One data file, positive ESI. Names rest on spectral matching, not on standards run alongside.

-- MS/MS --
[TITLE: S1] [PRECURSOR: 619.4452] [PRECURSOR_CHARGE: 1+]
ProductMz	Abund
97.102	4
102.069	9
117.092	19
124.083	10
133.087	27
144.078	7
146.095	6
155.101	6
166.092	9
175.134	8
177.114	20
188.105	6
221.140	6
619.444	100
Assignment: C31H64NaO10+; most likely C31H64O10 as [M+Na]+. No structure assigned. Retention time: 1318 s.
Peaks: 97.102 C7H13+; 117.092 C6H13O2+; 619.444 C31H64NaO10+ (precursor)

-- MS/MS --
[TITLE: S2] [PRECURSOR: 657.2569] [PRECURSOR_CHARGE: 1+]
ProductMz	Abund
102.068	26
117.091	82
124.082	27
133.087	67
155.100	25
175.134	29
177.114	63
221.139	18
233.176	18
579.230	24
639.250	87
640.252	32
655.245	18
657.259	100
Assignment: Ion C32H39FN4O8P+; neutral C32H38FN4O8P, RDBE 16; structure open. Retention time: 1111 s.
Peaks: 117.091 C6H13O2+; 639.250 C32H37FN4O7P+ (H2O lost); 657.259 C32H39FN4O8P+ (precursor)

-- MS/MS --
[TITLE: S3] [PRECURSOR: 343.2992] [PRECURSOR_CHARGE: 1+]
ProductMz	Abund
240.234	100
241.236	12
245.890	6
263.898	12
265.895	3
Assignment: Composition C19H39N2O3+; not identified further. Likely class: Carboxylic acids and derivatives. Retention time: 770 s.
Peaks: 240.234 C15H30NO+

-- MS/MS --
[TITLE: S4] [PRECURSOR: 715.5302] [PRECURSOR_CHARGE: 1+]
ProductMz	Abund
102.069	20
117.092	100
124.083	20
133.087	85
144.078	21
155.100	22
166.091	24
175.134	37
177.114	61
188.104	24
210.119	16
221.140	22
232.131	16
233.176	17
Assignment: C36H75O13+; most likely C36H74O13 as [M+H]+. No structure assigned. Retention time: 1264 s.
Peaks: 117.092 C6H13O2+

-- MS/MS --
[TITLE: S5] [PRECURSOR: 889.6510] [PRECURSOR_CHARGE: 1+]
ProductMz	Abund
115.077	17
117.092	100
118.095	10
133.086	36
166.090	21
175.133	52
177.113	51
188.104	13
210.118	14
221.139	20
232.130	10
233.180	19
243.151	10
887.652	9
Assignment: C45H93O16+; most likely C45H92O16 as [M+H]+. No structure assigned. Likely class: Organooxygen compounds. Retention time: 1099 s.
Peaks: 115.077 C6H11O2+; 117.092 C6H13O2+
Possible structures for C45H92O16 [M+H]+ (probability): CC(O)COC(C)COC(C)COC(C)COC(C)COC(C)COC(C)COC(C)COC(C)COC(C)COC(C)COC(C)COC(C)COC(C)COC(C)CO: 0.36; something else: 0.64

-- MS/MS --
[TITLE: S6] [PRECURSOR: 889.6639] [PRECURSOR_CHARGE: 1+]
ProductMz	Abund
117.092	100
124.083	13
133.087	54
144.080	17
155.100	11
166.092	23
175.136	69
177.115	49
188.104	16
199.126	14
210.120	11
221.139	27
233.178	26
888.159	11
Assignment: C45H93O16+; most likely C45H92O16 as [M+H]+. No structure assigned. Likely class: Organooxygen compounds. Retention time: 1188 s.
Peaks: 117.092 C6H13O2+
Possible structures for C45H92O16 [M+H]+ (probability): CC(O)COC(C)COC(C)COC(C)COC(C)COC(C)COC(C)COC(C)COC(C)COC(C)COC(C)COC(C)COC(C)COC(C)COC(C)CO: 0.36; something else: 0.64

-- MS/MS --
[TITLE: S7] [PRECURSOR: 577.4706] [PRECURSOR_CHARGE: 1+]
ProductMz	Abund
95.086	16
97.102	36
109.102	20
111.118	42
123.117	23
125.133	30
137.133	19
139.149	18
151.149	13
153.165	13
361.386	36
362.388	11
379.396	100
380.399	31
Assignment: C32H64O8, [M+H]+, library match (level 2). SMILES CC(O)CCCCCCCCCCCCCCCCCCCCCC(O)CCOC1OC(CO)C(O)C(O)C1O The spectrum does not place double bonds or branches. Retention time: 1355 s.
Peaks: 95.086 C7H11+; 97.102 C7H13+; 109.102 C8H13+; 111.118 C8H15+; 123.117 C9H15+; 125.133 C9H17+; 137.133 C10H17+; 139.149 C10H19+; 151.149 C11H19+; 153.165 C11H21+; 379.396 C26H51O+

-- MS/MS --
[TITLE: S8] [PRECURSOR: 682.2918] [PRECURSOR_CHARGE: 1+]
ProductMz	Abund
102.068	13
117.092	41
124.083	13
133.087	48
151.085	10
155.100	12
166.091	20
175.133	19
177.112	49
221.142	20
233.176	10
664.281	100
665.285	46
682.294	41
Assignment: Ion C34H41FN5O9+; neutral C34H40FN5O9, RDBE 17; structure open. Retention time: 1357 s.
Peaks: 102.068 C3H8N3O+; 117.092 C6H13O2+; 664.281 C34H39FN5O8+ (H2O lost); 682.294 C34H41FN5O9+ (precursor)

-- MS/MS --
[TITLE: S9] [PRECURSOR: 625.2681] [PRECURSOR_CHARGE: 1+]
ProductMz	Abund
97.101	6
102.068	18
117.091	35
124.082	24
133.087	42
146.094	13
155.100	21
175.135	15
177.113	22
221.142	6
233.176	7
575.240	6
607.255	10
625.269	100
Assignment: Ion C34H40F2N2O5P+; neutral C34H39F2N2O5P, RDBE 16; structure open. Retention time: 1076 s.
Peaks: 97.101 C7H13+; 117.091 C6H13O2+; 607.255 C34H38F2N2O4P+ (H2O lost); 625.269 C34H40F2N2O5P+ (precursor)

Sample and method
Source: Nostoc calcicola
MS platform: impact
Fraction: BB6
Title: Fractionation of strain 142 and 5
